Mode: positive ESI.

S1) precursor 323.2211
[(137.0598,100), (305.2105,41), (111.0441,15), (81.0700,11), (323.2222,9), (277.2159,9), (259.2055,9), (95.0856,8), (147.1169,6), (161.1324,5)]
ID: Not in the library, but it fragments like 5-(1,2,4a,5-tetramethyl-7-oxo-3,4,8,8a-tetrahydro-2H-naphthalen-1-yl)-3-methylpentanoic acid (CC1=CC(=O)CC2C1(C)CCC(C)C2(C)CCC(C)CC(=O)O) offset by +1.9793 = +O -CH2. That gives C19H30O4 ([M+H]+). The scaffold is a hypothesis. tR 4.5 min.
Fragment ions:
81.0700 C6H9+
95.0856 C7H11+
111.0441 C6H7O2+
137.0598 C8H9O2+
147.1169 C11H15+
161.1324 C12H17+
259.2055 C18H27O+ (CH2O2 + H2O lost)
305.2105 C19H29O3+ (H2O lost)
323.2222 precursor

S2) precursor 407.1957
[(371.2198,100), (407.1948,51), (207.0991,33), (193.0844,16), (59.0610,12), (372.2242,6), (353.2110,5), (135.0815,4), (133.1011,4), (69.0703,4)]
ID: Likely formula C21H33ClO4 ([M+Na]+, ion C21H33ClNaO4+). tR 4.6 min.
Structure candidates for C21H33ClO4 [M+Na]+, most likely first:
O=C(O)CCCC=CCC1C(Cl)CC(O)C1C=CC(O)C1CCCCC1: 0.07
CCC=CCC=CCC(O)C=CC(Cl)C(O)CC=CCCCC(=O)OC (in silico): 0.03
none of these: 0.90
Fragment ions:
133.1011 C10H13+
135.0815 C9H11O+
193.0844 C9H14NaO3+
207.0991 C10H16NaO3+
371.2198 C21H32NaO4+ (HCl lost)
407.1948 precursor

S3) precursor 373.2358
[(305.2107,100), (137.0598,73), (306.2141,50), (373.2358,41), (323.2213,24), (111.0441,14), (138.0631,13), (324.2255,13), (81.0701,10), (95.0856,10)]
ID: Ion formula C21H34NaO4+; adduct and structure open. This ion alone may not settle the call. tR 4.6 min.
Fragment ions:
81.0701 C6H9+
95.0856 C7H11+
111.0441 C6H7O2+
137.0598 C8H9O2+
373.2358 precursor

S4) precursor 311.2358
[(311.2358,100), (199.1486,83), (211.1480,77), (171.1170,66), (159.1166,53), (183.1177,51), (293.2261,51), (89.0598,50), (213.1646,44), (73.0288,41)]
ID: Ion formula C22H31O+; adduct and structure open. tR 4.6 min.
Fragment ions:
159.1166 C12H15+
171.1170 C13H15+
183.1177 C14H15+
199.1486 C15H19+
211.1480 C16H19+
213.1646 C16H21+ (C6H10O lost)
293.2261 C22H29+ (H2O lost)
311.2358 precursor

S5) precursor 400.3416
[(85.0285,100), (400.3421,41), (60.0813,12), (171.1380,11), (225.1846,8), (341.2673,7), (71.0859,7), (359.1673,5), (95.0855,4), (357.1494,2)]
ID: Level 3: CAR 16:0 | C23H45NO4 | [M+H]+. tR 4.6 min.
Fragment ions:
60.0813 C3H10N+
71.0859 C5H11+
85.0285 C4H5O2+
95.0855 C7H11+
171.1380 C10H19O2+
225.1846 C14H25O2+
341.2673 C20H37O4+ (C3H9N lost)
400.3421 precursor

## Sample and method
Source given for the study: environmental samples
Acquired on: Q Exactive
Preparation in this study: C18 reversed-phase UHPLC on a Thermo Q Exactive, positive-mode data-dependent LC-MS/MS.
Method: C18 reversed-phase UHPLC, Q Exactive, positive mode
Title: EMP 500 Metabolomics
Accession: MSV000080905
